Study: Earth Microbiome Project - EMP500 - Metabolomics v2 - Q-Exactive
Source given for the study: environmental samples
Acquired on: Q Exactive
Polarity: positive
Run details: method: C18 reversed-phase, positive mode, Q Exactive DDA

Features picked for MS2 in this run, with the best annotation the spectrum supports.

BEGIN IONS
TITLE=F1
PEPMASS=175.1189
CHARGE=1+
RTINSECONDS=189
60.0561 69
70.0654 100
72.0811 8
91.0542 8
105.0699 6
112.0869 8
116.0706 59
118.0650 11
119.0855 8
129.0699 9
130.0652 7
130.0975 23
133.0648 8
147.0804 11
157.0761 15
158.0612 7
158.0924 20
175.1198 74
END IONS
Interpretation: Composition C6H15N4O2+; not identified further. Likely class: Carboxylic acids and derivatives. Possibly formed in the source.
Fragment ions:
70.0654: C4H8N+
72.0811: C4H10N+
112.0869: C5H10N3+
116.0706: C5H10NO2+
130.0975: C5H12N3O+
158.0924: C6H12N3O2+
175.1198: precursor

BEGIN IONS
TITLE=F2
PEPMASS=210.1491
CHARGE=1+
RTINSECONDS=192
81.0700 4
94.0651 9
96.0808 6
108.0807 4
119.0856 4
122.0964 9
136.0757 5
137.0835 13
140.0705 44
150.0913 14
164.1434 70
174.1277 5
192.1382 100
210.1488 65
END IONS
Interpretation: Ion C12H20NO2+, likely [M+H]+ of C12H19NO2; structure open.
Fragment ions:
81.0700: C6H9+
94.0651: C6H8N+
96.0808: C6H10N+
108.0807: C7H10N+
119.0856: C9H11+
122.0964: C8H12N+
136.0757: C8H10NO+
137.0835: C8H11NO+•
140.0705: C7H10NO2+
150.0913: C9H12NO+
164.1434: C11H18N+
174.1277: C12H16N+
192.1382: C12H18NO+
210.1488: precursor

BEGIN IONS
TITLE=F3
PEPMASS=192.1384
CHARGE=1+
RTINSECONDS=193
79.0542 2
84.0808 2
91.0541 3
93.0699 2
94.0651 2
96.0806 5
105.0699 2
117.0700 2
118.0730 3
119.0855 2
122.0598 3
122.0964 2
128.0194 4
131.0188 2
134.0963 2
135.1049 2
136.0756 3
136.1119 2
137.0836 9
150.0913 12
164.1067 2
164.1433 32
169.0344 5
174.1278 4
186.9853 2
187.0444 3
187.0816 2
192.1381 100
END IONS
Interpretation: Composition C12H18NO+; not identified further.
Fragment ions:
79.0542: C6H7+
84.0808: C5H10N+
91.0541: C7H7+
93.0699: C7H9+
94.0651: C6H8N+
96.0806: C6H10N+
105.0699: C8H9+
117.0700: C9H9+
119.0855: C9H11+
122.0598: C7H8NO+
122.0964: C8H12N+
134.0963: C9H12N+
136.0756: C8H10NO+
136.1119: C9H14N+
137.0836: C8H11NO+•
150.0913: C9H12NO+
164.1067: C10H14NO+
164.1433: C11H18N+
174.1278: C12H16N+
192.1381: precursor

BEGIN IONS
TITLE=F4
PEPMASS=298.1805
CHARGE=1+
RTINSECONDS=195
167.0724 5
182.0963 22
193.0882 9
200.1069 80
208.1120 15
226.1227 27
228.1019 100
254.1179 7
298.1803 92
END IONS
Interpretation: Ion C19H24NO2+, likely [M+H]+ of C19H23NO2; structure open.
Possible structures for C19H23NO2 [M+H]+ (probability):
CCCCCn1c(-c2ccc(C)cc2C)ccc(C=O)c1=O, p=13%
CCCCCn1c(-c2cc(C)ccc2C)ccc(C=O)c1=O, p=7%
6-(4-ethylphenyl)-2-oxo-1-pentylpyridine-3-carbaldehyde, CCCCCn1c(-c2ccc(CC)cc2)ccc(C=O)c1=O, p=4%
not listed, p=76%
Fragment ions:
182.0963: C13H12N+
200.1069: C13H14NO+
208.1120: C15H14N+
226.1227: C15H16NO+
228.1019: C14H14NO2+
254.1179: C16H16NO2+
298.1803: precursor

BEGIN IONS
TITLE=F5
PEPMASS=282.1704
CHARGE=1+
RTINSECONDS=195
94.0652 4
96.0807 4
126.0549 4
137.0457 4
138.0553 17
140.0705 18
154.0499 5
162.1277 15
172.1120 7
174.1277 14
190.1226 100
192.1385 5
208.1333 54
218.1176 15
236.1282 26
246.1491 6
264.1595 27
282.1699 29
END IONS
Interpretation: Composition C15H24NO4+; not identified further.
Fragment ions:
94.0652: C6H8N+
96.0807: C6H10N+
126.0549: C6H8NO2+
138.0553: C7H8NO2+
140.0705: C7H10NO2+
154.0499: C7H8NO3+
162.1277: C11H16N+
172.1120: C12H14N+
174.1277: C12H16N+
190.1226: C12H16NO+
192.1385: C12H18NO+
208.1333: C12H18NO2+
218.1176: C13H16NO2+
236.1282: C13H18NO3+
246.1491: C15H20NO2+
264.1595: C15H22NO3+
282.1699: precursor

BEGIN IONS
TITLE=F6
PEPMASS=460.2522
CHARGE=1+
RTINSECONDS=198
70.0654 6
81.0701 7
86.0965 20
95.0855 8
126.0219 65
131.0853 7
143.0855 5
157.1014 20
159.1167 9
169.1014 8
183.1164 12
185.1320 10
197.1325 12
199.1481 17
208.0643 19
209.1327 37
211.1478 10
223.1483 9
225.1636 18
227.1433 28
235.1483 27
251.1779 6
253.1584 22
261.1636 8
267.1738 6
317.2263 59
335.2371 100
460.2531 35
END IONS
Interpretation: Ion formula probably C26H38NO4S+.
Fragment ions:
70.0654: C4H8N+
81.0701: C6H9+
86.0965: C5H12N+
95.0855: C7H11+
126.0219: C2H8NO3S+
143.0855: C11H11+
157.1014: C12H13+
159.1167: C12H15+
169.1014: C13H13+
183.1164: C14H15+
185.1320: C14H17+
197.1325: C15H17+
199.1481: C15H19+
208.0643: C7H14NO4S+
209.1327: C16H17+
211.1478: C16H19+
223.1483: C17H19+
225.1636: C17H21+
227.1433: C16H19O+
235.1483: C18H19+
253.1584: C18H21O+
261.1636: C20H21+
267.1738: C19H23O+
317.2263: C24H29+
335.2371: C24H31O+
460.2531: precursor

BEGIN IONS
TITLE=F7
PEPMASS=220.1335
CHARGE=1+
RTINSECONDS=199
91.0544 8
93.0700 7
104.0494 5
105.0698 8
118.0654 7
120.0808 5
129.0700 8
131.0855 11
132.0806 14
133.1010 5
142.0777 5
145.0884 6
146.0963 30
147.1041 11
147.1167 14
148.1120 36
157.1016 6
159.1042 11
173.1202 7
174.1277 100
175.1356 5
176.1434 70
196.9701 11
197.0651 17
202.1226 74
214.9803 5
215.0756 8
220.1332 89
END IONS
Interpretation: Composition C13H18NO2+; not identified further.
Fragment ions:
91.0544: C7H7+
93.0700: C7H9+
104.0494: C7H6N+
105.0698: C8H9+
118.0654: C8H8N+
120.0808: C8H10N+
129.0700: C10H9+
132.0806: C9H10N+
146.0963: C10H12N+
147.1041: C10H13N+•
147.1167: C11H15+
148.1120: C10H14N+
157.1016: C12H13+
159.1042: C11H13N+•
174.1277: C12H16N+
176.1434: C12H18N+
202.1226: C13H16NO+
220.1332: precursor

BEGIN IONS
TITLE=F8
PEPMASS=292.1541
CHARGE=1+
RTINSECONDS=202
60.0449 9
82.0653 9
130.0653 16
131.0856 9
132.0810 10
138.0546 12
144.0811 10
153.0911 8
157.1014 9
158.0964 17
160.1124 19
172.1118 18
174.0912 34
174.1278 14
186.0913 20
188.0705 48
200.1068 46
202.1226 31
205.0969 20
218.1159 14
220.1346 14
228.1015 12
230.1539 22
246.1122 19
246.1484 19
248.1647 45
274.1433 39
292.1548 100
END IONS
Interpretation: Composition C16H22NO4+; not identified further.
Fragment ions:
60.0449: C2H6NO+
82.0653: C5H8N+
130.0653: C9H8N+
132.0810: C9H10N+
138.0546: C7H8NO2+
144.0811: C10H10N+
153.0911: C9H13O2+
157.1014: C12H13+
158.0964: C11H12N+
160.1124: C11H14N+
172.1118: C12H14N+
174.0912: C11H12NO+
174.1278: C12H16N+
186.0913: C12H12NO+
188.0705: C11H10NO2+
200.1068: C13H14NO+
202.1226: C13H16NO+
228.1015: C14H14NO2+
230.1539: C15H20NO+
246.1122: C14H16NO3+
246.1484: C15H20NO2+
248.1647: C15H22NO2+
274.1433: C16H20NO3+
292.1548: precursor

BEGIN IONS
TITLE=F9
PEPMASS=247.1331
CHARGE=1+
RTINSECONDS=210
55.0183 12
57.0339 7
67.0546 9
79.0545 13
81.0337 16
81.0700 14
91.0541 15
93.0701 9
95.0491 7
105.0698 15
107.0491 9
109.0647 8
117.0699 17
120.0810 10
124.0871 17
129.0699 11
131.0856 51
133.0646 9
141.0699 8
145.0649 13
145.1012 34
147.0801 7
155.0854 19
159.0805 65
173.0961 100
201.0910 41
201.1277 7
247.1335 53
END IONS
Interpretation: Formula only (level 4): ion C15H19O3+; adduct uncertain.
Fragment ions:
55.0183: C3H3O+
57.0339: C3H5O+
67.0546: C5H7+
79.0545: C6H7+
81.0337: C5H5O+
81.0700: C6H9+
91.0541: C7H7+
93.0701: C7H9+
95.0491: C6H7O+
105.0698: C8H9+
107.0491: C7H7O+
109.0647: C7H9O+
117.0699: C9H9+
129.0699: C10H9+
133.0646: C9H9O+
141.0699: C11H9+
145.0649: C10H9O+
145.1012: C11H13+
147.0801: C10H11O+
155.0854: C12H11+
159.0805: C11H11O+
173.0961: C12H13O+
201.0910: C13H13O2+
201.1277: C14H17O+
247.1335: precursor

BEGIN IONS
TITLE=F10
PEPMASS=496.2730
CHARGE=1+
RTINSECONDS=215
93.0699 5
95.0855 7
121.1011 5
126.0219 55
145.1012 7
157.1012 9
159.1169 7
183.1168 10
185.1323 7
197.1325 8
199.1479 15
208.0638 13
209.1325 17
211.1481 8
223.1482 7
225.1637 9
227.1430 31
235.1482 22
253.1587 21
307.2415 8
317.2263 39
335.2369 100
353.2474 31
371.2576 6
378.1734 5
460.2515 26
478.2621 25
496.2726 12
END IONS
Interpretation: Composition C26H42NO6S+; not identified further. Likely class: Steroids and steroid derivatives.
Fragment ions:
93.0699: C7H9+
95.0855: C7H11+
121.1011: C9H13+
126.0219: C2H8NO3S+
145.1012: C11H13+
157.1012: C12H13+
159.1169: C12H15+
183.1168: C14H15+
185.1323: C14H17+
197.1325: C15H17+
199.1479: C15H19+
208.0638: C7H14NO4S+
209.1325: C16H17+
211.1481: C16H19+
223.1482: C17H19+
225.1637: C17H21+
227.1430: C16H19O+
235.1482: C18H19+
253.1587: C18H21O+
307.2415: C23H31+
317.2263: C24H29+
335.2369: C24H31O+
353.2474: C24H33O2+
371.2576: C24H35O3+
378.1734: C20H28NO4S+
460.2515: C26H38NO4S+
478.2621: C26H40NO5S+
496.2726: precursor

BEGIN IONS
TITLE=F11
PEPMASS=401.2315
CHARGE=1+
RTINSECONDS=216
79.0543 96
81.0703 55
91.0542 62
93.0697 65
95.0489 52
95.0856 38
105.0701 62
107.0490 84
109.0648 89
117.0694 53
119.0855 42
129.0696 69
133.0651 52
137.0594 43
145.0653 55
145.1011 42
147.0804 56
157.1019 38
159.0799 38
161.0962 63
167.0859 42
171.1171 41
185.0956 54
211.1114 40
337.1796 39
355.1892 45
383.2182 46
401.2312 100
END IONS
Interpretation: Composition C24H33O5+; not identified further.
Fragment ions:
79.0543: C6H7+
81.0703: C6H9+
91.0542: C7H7+
93.0697: C7H9+
95.0489: C6H7O+
95.0856: C7H11+
105.0701: C8H9+
107.0490: C7H7O+
109.0648: C7H9O+
117.0694: C9H9+
119.0855: C9H11+
129.0696: C10H9+
133.0651: C9H9O+
137.0594: C8H9O2+
145.0653: C10H9O+
145.1011: C11H13+
147.0804: C10H11O+
157.1019: C12H13+
159.0799: C11H11O+
161.0962: C11H13O+
167.0859: C13H11+
171.1171: C13H15+
185.0956: C13H13O+
211.1114: C15H15O+
337.1796: C22H25O3+
355.1892: C22H27O4+
401.2312: precursor

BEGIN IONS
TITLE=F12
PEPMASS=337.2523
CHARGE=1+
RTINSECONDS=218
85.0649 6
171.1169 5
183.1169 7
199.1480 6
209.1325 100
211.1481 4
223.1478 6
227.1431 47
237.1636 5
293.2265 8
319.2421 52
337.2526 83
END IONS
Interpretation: Ion formula probably C24H33O+.
Fragment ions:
85.0649: C5H9O+
171.1169: C13H15+
183.1169: C14H15+
199.1480: C15H19+
209.1325: C16H17+
211.1481: C16H19+
223.1478: C17H19+
227.1431: C16H19O+
237.1636: C18H21+
293.2265: C22H29+
319.2421: C24H31+
337.2526: precursor

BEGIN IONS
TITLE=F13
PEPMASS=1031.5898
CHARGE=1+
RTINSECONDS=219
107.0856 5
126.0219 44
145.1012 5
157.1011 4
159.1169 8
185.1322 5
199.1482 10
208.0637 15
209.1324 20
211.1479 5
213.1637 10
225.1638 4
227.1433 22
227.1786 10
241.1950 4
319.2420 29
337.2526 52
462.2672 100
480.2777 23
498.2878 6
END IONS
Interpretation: Composition C52H91N2O14S2+; not identified further. Likely class: Steroids and steroid derivatives.
Possible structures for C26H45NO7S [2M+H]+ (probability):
Taurocholic acid, CC(CCC(=O)NCCS(=O)(=O)O)C1CCC2C3C(O)CC4CC(O)CCC4(C)C3CC(O)C12C, p=30%
not listed, p=70%
Fragment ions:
107.0856: C8H11+
126.0219: C2H8NO3S+
145.1012: C11H13+
157.1011: C12H13+
159.1169: C12H15+
185.1322: C14H17+
199.1482: C15H19+
208.0637: C7H14NO4S+
211.1479: C16H19+
213.1637: C16H21+
225.1638: C17H21+
227.1433: C16H19O+
227.1786: C17H23+
241.1950: C18H25+
462.2672: C26H40NO4S+
480.2777: C26H42NO5S+
498.2878: C26H44NO6S+

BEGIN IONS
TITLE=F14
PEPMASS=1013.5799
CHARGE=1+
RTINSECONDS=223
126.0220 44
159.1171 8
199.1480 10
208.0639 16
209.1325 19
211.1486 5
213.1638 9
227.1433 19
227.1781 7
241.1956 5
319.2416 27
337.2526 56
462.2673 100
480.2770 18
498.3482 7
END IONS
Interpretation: Composition C52H89N2O13S2+; not identified further. Another ion of the same compound would help confirm this.
Fragment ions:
126.0220: C2H8NO3S+
159.1171: C12H15+
199.1480: C15H19+
208.0639: C7H14NO4S+
211.1486: C16H19+
213.1638: C16H21+
227.1433: C16H19O+
241.1956: C18H25+
462.2673: C26H40NO4S+

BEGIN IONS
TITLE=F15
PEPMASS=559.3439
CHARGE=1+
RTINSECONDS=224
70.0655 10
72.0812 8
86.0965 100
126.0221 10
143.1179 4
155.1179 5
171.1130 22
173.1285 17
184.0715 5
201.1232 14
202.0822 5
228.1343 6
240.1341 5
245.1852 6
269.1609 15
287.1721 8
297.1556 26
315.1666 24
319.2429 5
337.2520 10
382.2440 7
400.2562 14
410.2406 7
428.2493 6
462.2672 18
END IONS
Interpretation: Ion C25H47N6O8+, likely [M+H]+ of C25H46N6O8; structure open. Likely class: Carboxylic acids and derivatives.
Fragment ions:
70.0655: C4H8N+
72.0812: C4H10N+
86.0965: C5H12N+
143.1179: C7H15N2O+
155.1179: C8H15N2O+
171.1130: C8H15N2O2+
173.1285: C8H17N2O2+
184.0715: C7H10N3O3+
201.1232: C9H17N2O3+
202.0822: C7H12N3O4+
228.1343: C10H18N3O3+
240.1341: C11H18N3O3+
245.1852: C12H25N2O3+
269.1609: C12H21N4O3+
287.1721: C12H23N4O4+
297.1556: C13H21N4O4+
315.1666: C13H23N4O5+
400.2562: C18H34N5O5+
410.2406: C19H32N5O5+
428.2493: C19H34N5O6+
462.2672: C20H38N4O8+•

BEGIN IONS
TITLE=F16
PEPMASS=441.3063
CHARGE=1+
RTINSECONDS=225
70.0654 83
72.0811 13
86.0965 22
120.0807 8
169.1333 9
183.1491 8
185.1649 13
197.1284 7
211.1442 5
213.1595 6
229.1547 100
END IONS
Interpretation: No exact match. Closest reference: diprotin A, CCC(C)C(N)C(=O)N1CCCC1C(=O)NC(C(=O)O)C(C)CC ([M+H]+ 342.2387), shifted by +99.0684 (+C5H9NO). That gives C22H40N4O5 ([M+H]+). Likely change: a valine-size residue added. Treat the relationship as a lead only.
Fragment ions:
70.0654: C4H8N+
72.0811: C4H10N+
86.0965: C5H12N+
169.1333: C9H17N2O+
183.1491: C10H19N2O+
185.1649: C10H21N2O+
197.1284: C10H17N2O2+
211.1442: C11H19N2O2+
229.1547: C11H21N2O3+

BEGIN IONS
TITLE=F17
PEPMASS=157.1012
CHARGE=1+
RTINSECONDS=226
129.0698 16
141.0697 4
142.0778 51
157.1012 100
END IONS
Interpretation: Composition C12H13+; not identified further.
Fragment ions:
129.0698: C10H9+
141.0697: C11H9+
142.0778: C11H10+•
157.1012: precursor

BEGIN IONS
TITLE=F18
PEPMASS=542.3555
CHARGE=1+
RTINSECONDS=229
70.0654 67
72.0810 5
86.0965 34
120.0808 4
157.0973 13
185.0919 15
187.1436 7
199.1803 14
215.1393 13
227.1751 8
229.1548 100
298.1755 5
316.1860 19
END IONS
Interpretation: Ion C26H48N5O7+, likely [M+H]+ of C26H47N5O7; structure open. Likely class: Polypeptides.
Fragment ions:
70.0654: C4H8N+
72.0810: C4H10N+
86.0965: C5H12N+
120.0808: C8H10N+
157.0973: C7H13N2O2+
185.0919: C8H13N2O3+
187.1436: C9H19N2O2+
199.1803: C11H23N2O+
215.1393: C10H19N2O3+
227.1751: C12H23N2O2+
229.1548: C11H21N2O3+
298.1755: C14H24N3O4+
316.1860: C14H26N3O5+

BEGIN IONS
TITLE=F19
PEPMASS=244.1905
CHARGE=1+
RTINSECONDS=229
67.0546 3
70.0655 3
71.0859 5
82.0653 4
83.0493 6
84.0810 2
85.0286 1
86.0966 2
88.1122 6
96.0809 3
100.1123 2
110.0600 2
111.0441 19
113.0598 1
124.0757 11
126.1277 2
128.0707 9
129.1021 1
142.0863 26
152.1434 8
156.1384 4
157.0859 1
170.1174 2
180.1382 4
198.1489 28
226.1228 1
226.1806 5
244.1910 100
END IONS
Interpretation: Ion C13H26NO3+, likely [M+H]+ of C13H25NO3; structure open.
Fragment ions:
67.0546: C5H7+
70.0655: C4H8N+
71.0859: C5H11+
82.0653: C5H8N+
83.0493: C5H7O+
84.0810: C5H10N+
85.0286: C4H5O2+
86.0966: C5H12N+
88.1122: C5H14N+
96.0809: C6H10N+
100.1123: C6H14N+
110.0600: C6H8NO+
111.0441: C6H7O2+
113.0598: C6H9O2+
124.0757: C7H10NO+
126.1277: C8H16N+
128.0707: C6H10NO2+
142.0863: C7H12NO2+
152.1434: C10H18N+
156.1384: C9H18NO+
157.0859: C8H13O3+
170.1174: C9H16NO2+
180.1382: C11H18NO+
198.1489: C11H20NO2+
226.1806: C13H24NO2+
244.1910: precursor

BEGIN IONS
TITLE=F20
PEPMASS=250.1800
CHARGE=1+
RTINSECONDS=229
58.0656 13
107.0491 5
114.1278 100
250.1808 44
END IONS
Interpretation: Ion C15H24NO2+, likely [M+H]+ of C15H23NO2; structure open.
Fragment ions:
58.0656: C3H8N+
107.0491: C7H7O+
114.1278: C7H16N+
250.1808: precursor

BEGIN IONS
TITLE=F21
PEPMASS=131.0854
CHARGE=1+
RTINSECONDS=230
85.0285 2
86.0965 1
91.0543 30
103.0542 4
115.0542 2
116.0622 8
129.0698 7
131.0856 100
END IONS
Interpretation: Composition C10H11+; not identified further. Likely class: Benzene and substituted derivatives.
Fragment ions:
91.0543: C7H7+
103.0542: C8H7+
115.0542: C9H7+
116.0622: C9H8+•

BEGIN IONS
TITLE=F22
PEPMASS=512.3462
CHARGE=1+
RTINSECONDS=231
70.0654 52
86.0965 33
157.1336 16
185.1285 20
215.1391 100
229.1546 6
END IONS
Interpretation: Ion C25H46N5O6+, likely [M+H]+ of C25H45N5O6; structure open. Likely class: Polypeptides.
Fragment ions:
70.0654: C4H8N+
86.0965: C5H12N+
157.1336: C8H17N2O+
185.1285: C9H17N2O2+
215.1391: C10H19N2O3+
229.1546: C11H21N2O3+
